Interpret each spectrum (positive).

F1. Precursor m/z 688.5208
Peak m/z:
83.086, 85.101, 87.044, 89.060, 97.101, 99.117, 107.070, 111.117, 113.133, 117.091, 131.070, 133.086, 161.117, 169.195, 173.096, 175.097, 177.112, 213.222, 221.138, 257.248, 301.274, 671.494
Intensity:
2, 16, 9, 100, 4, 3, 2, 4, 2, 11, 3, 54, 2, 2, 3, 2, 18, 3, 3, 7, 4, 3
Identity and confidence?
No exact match. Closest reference: Polidocanol, CCCCCCCCCCCCOCCOCCOCCOCCOCCOCCOCCOCCOCCO ([M+NH4]+ 600.4681), shifted by +88.0524 (+C4H8O2). Ion C34H74NO12+, neutral C34H70O12. The scaffold is a hypothesis. It comes off at 10.8 min.
Annotated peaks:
83.086 = C6H11+
85.101 = C6H13+
87.044 = C4H7O2+
89.060 = C4H9O2+
97.101 = C7H13+
99.117 = C7H15+
107.070 = C4H11O3+
111.117 = C8H15+
113.133 = C8H17+
117.091 = C6H13O2+
131.070 = C6H11O3+
133.086 = C6H13O3+
161.117 = C8H17O3+
169.195 = C12H25+
175.097 = C8H15O4+
177.112 = C8H17O4+
213.222 = C14H29O+
221.138 = C10H21O5+
257.248 = C16H33O2+
301.274 = C18H37O3+
671.494 = C34H71O12+

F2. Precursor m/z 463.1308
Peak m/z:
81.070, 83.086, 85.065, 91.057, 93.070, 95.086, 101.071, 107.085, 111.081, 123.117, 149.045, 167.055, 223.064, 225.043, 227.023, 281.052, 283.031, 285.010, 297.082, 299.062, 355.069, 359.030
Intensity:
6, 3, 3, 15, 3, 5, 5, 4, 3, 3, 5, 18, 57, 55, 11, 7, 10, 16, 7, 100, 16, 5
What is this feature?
Ion formula C23H22F3N2O3S+; adduct and structure open. It comes off at 10.9 min.
Annotated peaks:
81.070 = C6H9+
91.057 = C4H11S+
95.086 = C7H11+
101.071 = C4H9N2O+
281.052 = C16H7F2N2O+
297.082 = C20H10FN2+
299.062 = C16H9F2N2O2+
355.069 = C19H10F3N2O2+
359.030 = C17H9F2N2O3S+

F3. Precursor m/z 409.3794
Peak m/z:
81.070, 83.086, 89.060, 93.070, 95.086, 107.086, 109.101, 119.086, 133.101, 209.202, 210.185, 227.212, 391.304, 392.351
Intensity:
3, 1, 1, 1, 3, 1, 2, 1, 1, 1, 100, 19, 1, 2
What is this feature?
Best ion formula, uncertain: C25H49N2O2+. It comes off at 11.0 min.
Annotated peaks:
210.185 = C13H24NO+
227.212 = C13H27N2O+

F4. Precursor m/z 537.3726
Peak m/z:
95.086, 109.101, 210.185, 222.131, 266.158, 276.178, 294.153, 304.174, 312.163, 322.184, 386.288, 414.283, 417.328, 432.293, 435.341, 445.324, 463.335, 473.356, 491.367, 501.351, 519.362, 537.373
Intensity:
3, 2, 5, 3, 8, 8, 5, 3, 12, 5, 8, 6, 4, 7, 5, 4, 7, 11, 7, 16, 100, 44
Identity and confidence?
Best formula C30H52N2O4S as [M+H]+; not identified further. It comes off at 11.0 min.
Annotated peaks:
210.185 = C13H24NO+
266.158 = C15H24NOS+
276.178 = C17H26NS+
294.153 = C16H24NO2S+
312.163 = C16H26NO3S+
322.184 = C18H28NO2S+
386.288 = C25H40NS+
417.328 = C29H41N2+
432.293 = C26H42NO2S+
435.341 = C26H47N2OS+
445.324 = C27H45N2OS+
463.335 = C27H47N2O2S+
473.356 = C29H49N2OS+
491.367 = C29H51N2O2S+
501.351 = C30H49N2O2S+
519.362 = C30H51N2O3S+
537.373 = C30H53N2O4S+ precursor

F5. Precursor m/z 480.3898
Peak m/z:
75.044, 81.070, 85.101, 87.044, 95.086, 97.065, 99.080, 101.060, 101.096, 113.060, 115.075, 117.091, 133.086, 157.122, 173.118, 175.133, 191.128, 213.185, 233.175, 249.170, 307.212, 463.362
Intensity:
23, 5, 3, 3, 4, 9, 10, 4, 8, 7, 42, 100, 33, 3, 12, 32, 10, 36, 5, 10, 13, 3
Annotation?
Likely formula C25H50O7 ([M+NH4]+, ion C25H54NO7+). It comes off at 11.1 min.
Annotated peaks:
75.044 = C3H7O2+
81.070 = C6H9+
97.065 = C6H9O+
99.080 = C6H11O+
101.096 = C6H13O+
113.060 = C6H9O2+
115.075 = C6H11O2+
117.091 = C6H13O2+
173.118 = C9H17O3+
175.133 = C9H19O3+
191.128 = C9H19O4+
213.185 = C13H25O2+
233.175 = C12H25O4+
249.170 = C12H25O5+
307.212 = C15H31O6+

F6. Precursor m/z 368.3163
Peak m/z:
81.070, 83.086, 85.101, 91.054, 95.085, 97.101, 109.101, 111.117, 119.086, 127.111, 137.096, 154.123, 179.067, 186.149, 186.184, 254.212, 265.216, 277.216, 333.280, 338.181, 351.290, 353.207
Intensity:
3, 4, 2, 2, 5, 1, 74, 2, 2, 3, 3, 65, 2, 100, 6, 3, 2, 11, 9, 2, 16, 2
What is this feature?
Likely formula C22H41NO3 ([M+H]+, ion C22H42NO3+). It comes off at 11.1 min.
Annotated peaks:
95.085 = C7H11+
109.101 = C8H13+
154.123 = C9H16NO+
186.149 = C10H20NO2+
333.280 = C22H37O2+
351.290 = C22H39O3+

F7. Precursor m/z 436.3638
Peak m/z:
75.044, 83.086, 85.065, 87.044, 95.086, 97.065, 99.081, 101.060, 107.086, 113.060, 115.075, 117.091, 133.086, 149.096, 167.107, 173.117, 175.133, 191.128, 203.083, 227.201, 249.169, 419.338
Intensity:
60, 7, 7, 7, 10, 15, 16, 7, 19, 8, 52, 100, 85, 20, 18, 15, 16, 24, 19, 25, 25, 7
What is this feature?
Likely formula C23H46O6 ([M+NH4]+, ion C23H50NO6+). It comes off at 11.1 min.
Annotated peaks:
75.044 = C3H7O2+
83.086 = C6H11+
85.065 = C5H9O+
87.044 = C4H7O2+
95.086 = C7H11+
97.065 = C6H9O+
99.081 = C6H11O+
101.060 = C5H9O2+
107.086 = C8H11+
113.060 = C6H9O2+
115.075 = C6H11O2+
117.091 = C6H13O2+
149.096 = C10H13O+
167.107 = C10H15O2+
173.117 = C9H17O3+
175.133 = C9H19O3+
191.128 = C9H19O4+
227.201 = C14H27O2+
419.338 = C23H47O6+

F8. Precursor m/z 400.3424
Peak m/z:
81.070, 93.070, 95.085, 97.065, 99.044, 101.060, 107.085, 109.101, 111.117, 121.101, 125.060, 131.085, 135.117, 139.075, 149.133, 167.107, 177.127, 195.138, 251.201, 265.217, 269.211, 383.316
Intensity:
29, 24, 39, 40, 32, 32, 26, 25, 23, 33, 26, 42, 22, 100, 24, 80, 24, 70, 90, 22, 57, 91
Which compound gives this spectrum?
Ion formula C23H46NO4+; adduct and structure open. It comes off at 11.1 min.
Annotated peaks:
81.070 = C6H9+
93.070 = C7H9+
95.085 = C7H11+
97.065 = C6H9O+
99.044 = C5H7O2+
101.060 = C5H9O2+
107.085 = C8H11+
109.101 = C8H13+
111.117 = C8H15+
121.101 = C9H13+
125.060 = C7H9O2+
131.085 = C10H11+
135.117 = C10H15+
139.075 = C8H11O2+
149.133 = C11H17+
167.107 = C10H15O2+
177.127 = C12H17O+
195.138 = C12H19O2+
269.211 = C16H29O3+
383.316 = C23H43O4+

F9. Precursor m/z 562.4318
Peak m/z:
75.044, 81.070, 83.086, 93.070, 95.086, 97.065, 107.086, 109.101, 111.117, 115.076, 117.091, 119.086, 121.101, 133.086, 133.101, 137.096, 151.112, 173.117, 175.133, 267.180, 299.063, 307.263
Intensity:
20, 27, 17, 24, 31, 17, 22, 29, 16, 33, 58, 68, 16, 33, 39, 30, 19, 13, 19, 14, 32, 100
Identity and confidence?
Ion formula C28H61NNaO8+; adduct and structure open. This ion alone may not settle the call. It comes off at 11.2 min.
Annotated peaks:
75.044 = C3H7O2+
81.070 = C6H9+
83.086 = C6H11+
93.070 = C7H9+
95.086 = C7H11+
97.065 = C6H9O+
107.086 = C8H11+
109.101 = C8H13+
111.117 = C8H15+
115.076 = C6H11O2+
117.091 = C6H13O2+
119.086 = C9H11+
121.101 = C9H13+
133.101 = C10H13+
137.096 = C9H13O+
151.112 = C10H15O+
173.117 = C9H17O3+
175.133 = C9H19O3+
267.180 = C12H27O6+
307.263 = C20H35O2+

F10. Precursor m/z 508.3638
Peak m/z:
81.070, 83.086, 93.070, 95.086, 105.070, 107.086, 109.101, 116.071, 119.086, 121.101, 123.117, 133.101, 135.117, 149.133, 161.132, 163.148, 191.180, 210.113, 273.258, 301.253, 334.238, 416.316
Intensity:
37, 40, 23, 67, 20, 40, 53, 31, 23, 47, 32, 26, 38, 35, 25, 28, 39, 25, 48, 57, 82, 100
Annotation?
Ion formula C29H50NO6+; adduct and structure open. It comes off at 11.2 min.
Annotated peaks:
81.070 = C6H9+
83.086 = C6H11+
93.070 = C7H9+
95.086 = C7H11+
105.070 = C8H9+
107.086 = C8H11+
109.101 = C8H13+
116.071 = C5H10NO2+
119.086 = C9H11+
121.101 = C9H13+
123.117 = C9H15+
133.101 = C10H13+
135.117 = C10H15+
149.133 = C11H17+
161.132 = C12H17+
163.148 = C12H19+
191.180 = C14H23+
210.113 = C11H16NO3+
273.258 = C20H33+
301.253 = C21H33O+
334.238 = C20H32NO3+
416.316 = C26H42NO3+

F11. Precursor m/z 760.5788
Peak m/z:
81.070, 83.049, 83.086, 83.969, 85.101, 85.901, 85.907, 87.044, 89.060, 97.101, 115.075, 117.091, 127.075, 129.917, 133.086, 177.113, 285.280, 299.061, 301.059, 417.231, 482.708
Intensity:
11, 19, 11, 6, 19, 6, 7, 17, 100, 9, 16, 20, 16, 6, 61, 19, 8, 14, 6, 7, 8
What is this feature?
Likely formula C38H78O13 ([M+NH4]+, ion C38H82NO13+). Class: Organooxygen compounds. It comes off at 11.3 min.
Annotated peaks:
81.070 = C6H9+
83.049 = C5H7O+
83.086 = C6H11+
85.101 = C6H13+
87.044 = C4H7O2+
89.060 = C4H9O2+
97.101 = C7H13+
115.075 = C6H11O2+
117.091 = C6H13O2+
127.075 = C7H11O2+
133.086 = C6H13O3+
177.113 = C8H17O4+
299.061 = C9H15O11+
Candidates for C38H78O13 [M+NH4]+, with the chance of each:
CCCCCCCCCCCCCCOCCOCCOCCOCCOCCOCCOCCOCCOCCOCCOCCOCCO (48%)
other (52%)

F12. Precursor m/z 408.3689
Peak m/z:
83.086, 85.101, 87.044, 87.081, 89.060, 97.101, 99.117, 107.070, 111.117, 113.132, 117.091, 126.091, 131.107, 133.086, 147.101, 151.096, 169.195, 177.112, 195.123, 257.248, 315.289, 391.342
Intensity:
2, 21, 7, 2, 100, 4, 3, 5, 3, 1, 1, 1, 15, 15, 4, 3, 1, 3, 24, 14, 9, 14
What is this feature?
Likely formula C22H46O5 ([M+NH4]+, ion C22H50NO5+). Class: Organooxygen compounds. It comes off at 11.3 min.
Annotated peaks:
85.101 = C6H13+
87.044 = C4H7O2+
97.101 = C7H13+
107.070 = C4H11O3+
131.107 = C7H15O2+
195.123 = C8H19O5+
315.289 = C19H39O3+
391.342 = C22H47O5+
Candidates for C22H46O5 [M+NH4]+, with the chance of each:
CCCCCCCCCCCCOCCOCCOCC(C)OCC(C)O (in silico) (5%)
2-[2-[2-(2-tetradecoxyethoxy)ethoxy]ethoxy]ethanol, CCCCCCCCCCCCCCOCCOCCOCCOCCO (5%)
other (90%)

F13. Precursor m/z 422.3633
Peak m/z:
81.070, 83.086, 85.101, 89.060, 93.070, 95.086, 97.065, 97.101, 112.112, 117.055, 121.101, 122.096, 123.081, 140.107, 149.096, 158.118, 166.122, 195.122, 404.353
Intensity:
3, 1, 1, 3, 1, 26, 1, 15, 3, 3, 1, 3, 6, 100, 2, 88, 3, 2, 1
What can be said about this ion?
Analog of FA 18:1 amide of gamma-aminobutyric acid; mass difference +54.0470, +C4H6. Ion C26H48NO3+, neutral C26H47NO3. The link is tentative. It comes off at 11.3 min.
Annotated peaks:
81.070 = C6H9+
83.086 = C6H11+
93.070 = C7H9+
95.086 = C7H11+
97.101 = C7H13+
121.101 = C9H13+
123.081 = C8H11O+
140.107 = C8H14NO+
158.118 = C8H16NO2+

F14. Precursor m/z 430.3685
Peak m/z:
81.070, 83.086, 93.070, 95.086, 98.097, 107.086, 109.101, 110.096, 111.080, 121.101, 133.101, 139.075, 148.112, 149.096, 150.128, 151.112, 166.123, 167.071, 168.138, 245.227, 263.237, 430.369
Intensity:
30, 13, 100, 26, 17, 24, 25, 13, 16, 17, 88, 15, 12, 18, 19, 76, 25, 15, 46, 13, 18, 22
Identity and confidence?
Ion formula C28H48NO2+; adduct and structure open. It comes off at 11.4 min.
Annotated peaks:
81.070 = C6H9+
83.086 = C6H11+
93.070 = C7H9+
95.086 = C7H11+
98.097 = C6H12N+
107.086 = C8H11+
109.101 = C8H13+
110.096 = C7H12N+
111.080 = C7H11O+
121.101 = C9H13+
133.101 = C10H13+
139.075 = C8H11O2+
148.112 = C10H14N+
149.096 = C10H13O+
150.128 = C10H16N+
151.112 = C10H15O+
166.123 = C10H16NO+
168.138 = C10H18NO+
245.227 = C18H29+
263.237 = C18H31O+
430.369 = C28H48NO2+ precursor

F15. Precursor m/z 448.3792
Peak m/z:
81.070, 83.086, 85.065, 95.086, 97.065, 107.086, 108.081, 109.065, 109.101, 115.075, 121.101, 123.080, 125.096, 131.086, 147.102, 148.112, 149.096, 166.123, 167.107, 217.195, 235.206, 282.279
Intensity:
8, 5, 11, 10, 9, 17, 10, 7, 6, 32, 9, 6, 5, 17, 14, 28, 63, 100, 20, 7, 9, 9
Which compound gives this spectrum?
Ion formula C28H50NO3+; adduct and structure open. It comes off at 11.4 min.
Annotated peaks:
81.070 = C6H9+
83.086 = C6H11+
85.065 = C5H9O+
95.086 = C7H11+
97.065 = C6H9O+
107.086 = C8H11+
108.081 = C7H10N+
109.065 = C7H9O+
109.101 = C8H13+
115.075 = C6H11O2+
121.101 = C9H13+
123.080 = C8H11O+
125.096 = C8H13O+
131.086 = C10H11+
147.102 = C7H15O3+
148.112 = C10H14N+
149.096 = C10H13O+
166.123 = C10H16NO+
167.107 = C10H15O2+
217.195 = C16H25+
235.206 = C16H27O+
282.279 = C18H36NO+

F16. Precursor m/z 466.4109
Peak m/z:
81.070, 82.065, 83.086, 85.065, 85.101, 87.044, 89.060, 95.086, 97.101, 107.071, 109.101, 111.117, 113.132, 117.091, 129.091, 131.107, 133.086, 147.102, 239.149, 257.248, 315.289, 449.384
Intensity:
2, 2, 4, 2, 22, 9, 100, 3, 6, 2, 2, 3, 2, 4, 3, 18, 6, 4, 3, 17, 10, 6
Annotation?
Likely formula C25H52O6 ([M+NH4]+, ion C25H56NO6+). Class: Organooxygen compounds. It comes off at 11.5 min.
Annotated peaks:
83.086 = C6H11+
85.101 = C6H13+
87.044 = C4H7O2+
97.101 = C7H13+
117.091 = C6H13O2+
131.107 = C7H15O2+
449.384 = C25H53O6+
Candidates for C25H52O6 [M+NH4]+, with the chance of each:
CCCCCCCCCCCCOCCOCCOCC(C)OCC(C)OCC(C)O (in silico) (11%)
CCCCCCCCCCCCOCC(C)OCC(C)OCC(C)OCCOCCO (6%)
other (83%)

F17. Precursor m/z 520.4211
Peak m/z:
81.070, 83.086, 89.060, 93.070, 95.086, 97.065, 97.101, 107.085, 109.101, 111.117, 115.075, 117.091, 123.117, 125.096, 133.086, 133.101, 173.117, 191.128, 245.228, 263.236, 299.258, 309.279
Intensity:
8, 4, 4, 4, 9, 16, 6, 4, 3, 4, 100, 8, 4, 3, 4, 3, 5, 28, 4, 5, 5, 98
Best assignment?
Likely formula C28H54O7 ([M+NH4]+, ion C28H58NO7+). It comes off at 11.5 min.
Annotated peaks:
81.070 = C6H9+
95.086 = C7H11+
97.065 = C6H9O+
97.101 = C7H13+
111.117 = C8H15+
115.075 = C6H11O2+
117.091 = C6H13O2+
173.117 = C9H17O3+
191.128 = C9H19O4+
263.236 = C18H31O+
299.258 = C18H35O3+

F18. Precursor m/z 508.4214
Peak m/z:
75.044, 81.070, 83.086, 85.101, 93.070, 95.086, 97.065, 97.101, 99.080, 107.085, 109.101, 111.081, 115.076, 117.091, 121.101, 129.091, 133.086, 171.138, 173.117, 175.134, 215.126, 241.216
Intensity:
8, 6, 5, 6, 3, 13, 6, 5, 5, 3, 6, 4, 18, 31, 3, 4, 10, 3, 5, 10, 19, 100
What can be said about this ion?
Likely formula C27H54O7 ([M+NH4]+, ion C27H58NO7+). It comes off at 11.5 min.
Annotated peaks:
75.044 = C3H7O2+
81.070 = C6H9+
83.086 = C6H11+
85.101 = C6H13+
95.086 = C7H11+
97.065 = C6H9O+
97.101 = C7H13+
99.080 = C6H11O+
109.101 = C8H13+
111.081 = C7H11O+
115.076 = C6H11O2+
117.091 = C6H13O2+
173.117 = C9H17O3+
175.134 = C9H19O3+
241.216 = C15H29O2+

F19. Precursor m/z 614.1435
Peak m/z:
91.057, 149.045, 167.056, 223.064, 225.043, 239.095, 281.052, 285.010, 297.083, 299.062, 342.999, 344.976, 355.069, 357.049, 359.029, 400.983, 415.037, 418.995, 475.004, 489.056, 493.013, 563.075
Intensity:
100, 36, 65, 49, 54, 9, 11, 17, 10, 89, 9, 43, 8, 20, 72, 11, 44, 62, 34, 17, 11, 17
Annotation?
No confident match or formula. It comes off at 11.5 min.

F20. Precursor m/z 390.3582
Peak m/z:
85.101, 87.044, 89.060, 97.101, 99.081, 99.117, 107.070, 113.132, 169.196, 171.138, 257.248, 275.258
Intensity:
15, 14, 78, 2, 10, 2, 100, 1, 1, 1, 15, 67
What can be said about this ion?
Best ion formula, uncertain: C22H48NO4+. It comes off at 11.5 min.
Annotated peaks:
85.101 = C6H13+
87.044 = C4H7O2+
99.081 = C6H11O+
107.070 = C4H11O3+
257.248 = C16H33O2+
275.258 = C16H35O3+

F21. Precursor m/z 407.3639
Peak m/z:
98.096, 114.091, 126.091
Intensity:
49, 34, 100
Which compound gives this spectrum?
Ion formula C25H47N2O2+; adduct and structure open. It comes off at 11.7 min.
Annotated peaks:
98.096 = C6H12N+
114.091 = C6H12NO+
126.091 = C7H12NO+

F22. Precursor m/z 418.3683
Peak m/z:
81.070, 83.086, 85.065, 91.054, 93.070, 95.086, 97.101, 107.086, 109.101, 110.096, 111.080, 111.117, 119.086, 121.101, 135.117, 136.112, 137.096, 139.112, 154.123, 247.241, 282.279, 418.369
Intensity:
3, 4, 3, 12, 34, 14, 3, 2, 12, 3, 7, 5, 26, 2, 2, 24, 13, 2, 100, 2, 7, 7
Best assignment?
Best ion formula, uncertain: C27H48NO2+. It comes off at 11.7 min.
Annotated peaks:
83.086 = C6H11+
91.054 = C7H7+
93.070 = C7H9+
95.086 = C7H11+
109.101 = C8H13+
111.080 = C7H11O+
111.117 = C8H15+
119.086 = C9H11+
136.112 = C9H14N+
137.096 = C9H13O+
154.123 = C9H16NO+
282.279 = C18H36NO+
418.369 = C27H48NO2+ precursor

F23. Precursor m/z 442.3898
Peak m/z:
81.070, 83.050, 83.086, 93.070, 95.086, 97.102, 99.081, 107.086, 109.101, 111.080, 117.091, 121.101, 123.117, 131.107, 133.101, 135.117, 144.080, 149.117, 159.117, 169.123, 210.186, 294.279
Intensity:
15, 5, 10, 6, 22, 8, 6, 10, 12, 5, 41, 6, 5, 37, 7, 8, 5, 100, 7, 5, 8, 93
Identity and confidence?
Best ion formula, uncertain: C26H52NO4+. It comes off at 11.7 min.
Annotated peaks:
81.070 = C6H9+
83.050 = C5H7O+
83.086 = C6H11+
93.070 = C7H9+
95.086 = C7H11+
97.102 = C7H13+
99.081 = C6H11O+
107.086 = C8H11+
109.101 = C8H13+
111.080 = C7H11O+
117.091 = C6H13O2+
121.101 = C9H13+
123.117 = C9H15+
131.107 = C7H15O2+
133.101 = C10H13+
135.117 = C10H15+
144.080 = C10H10N+
149.117 = C7H17O3+
159.117 = C12H15+
169.123 = C10H17O2+
210.186 = C13H24NO+
294.279 = C19H36NO+

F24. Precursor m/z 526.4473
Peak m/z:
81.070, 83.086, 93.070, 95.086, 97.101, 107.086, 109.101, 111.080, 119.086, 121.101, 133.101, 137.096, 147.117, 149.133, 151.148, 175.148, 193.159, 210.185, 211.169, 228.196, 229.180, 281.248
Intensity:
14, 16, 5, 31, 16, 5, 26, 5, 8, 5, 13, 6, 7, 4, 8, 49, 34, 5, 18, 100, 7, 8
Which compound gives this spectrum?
Formula only (level 4): ion C31H60NO5+; adduct uncertain. It comes off at 11.8 min.
Annotated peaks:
81.070 = C6H9+
83.086 = C6H11+
93.070 = C7H9+
95.086 = C7H11+
97.101 = C7H13+
107.086 = C8H11+
109.101 = C8H13+
111.080 = C7H11O+
119.086 = C9H11+
121.101 = C9H13+
133.101 = C10H13+
137.096 = C9H13O+
147.117 = C11H15+
149.133 = C11H17+
151.148 = C11H19+
175.148 = C13H19+
193.159 = C13H21O+
210.185 = C13H24NO+
211.169 = C13H23O2+
228.196 = C13H26NO2+
229.180 = C13H25O3+
281.248 = C18H33O2+

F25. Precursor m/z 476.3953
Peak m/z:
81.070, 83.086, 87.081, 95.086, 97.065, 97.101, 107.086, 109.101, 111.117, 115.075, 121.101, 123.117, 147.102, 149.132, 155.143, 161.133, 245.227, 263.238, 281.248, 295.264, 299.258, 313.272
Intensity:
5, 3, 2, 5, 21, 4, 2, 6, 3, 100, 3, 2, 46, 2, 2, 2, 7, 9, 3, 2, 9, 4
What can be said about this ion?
Likely formula C26H50O6 ([M+NH4]+, ion C26H54NO6+). Class: Fatty Acyls. It comes off at 11.8 min.
Annotated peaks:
81.070 = C6H9+
95.086 = C7H11+
97.065 = C6H9O+
97.101 = C7H13+
109.101 = C8H13+
115.075 = C6H11O2+
147.102 = C7H15O3+
245.227 = C18H29+
299.258 = C18H35O3+

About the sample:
Source given for the study: environmental samples
Acquired on: Q Exactive
Preparation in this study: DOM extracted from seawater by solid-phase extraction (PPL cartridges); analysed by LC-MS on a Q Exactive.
This injection: material: coral reef seawater dissolved organic matter; extract: solid-phase extraction (PPL); setting: coral reef; method: Q Exactive LC-MS
Study: DOM - Curacao Coral Reef
MassIVE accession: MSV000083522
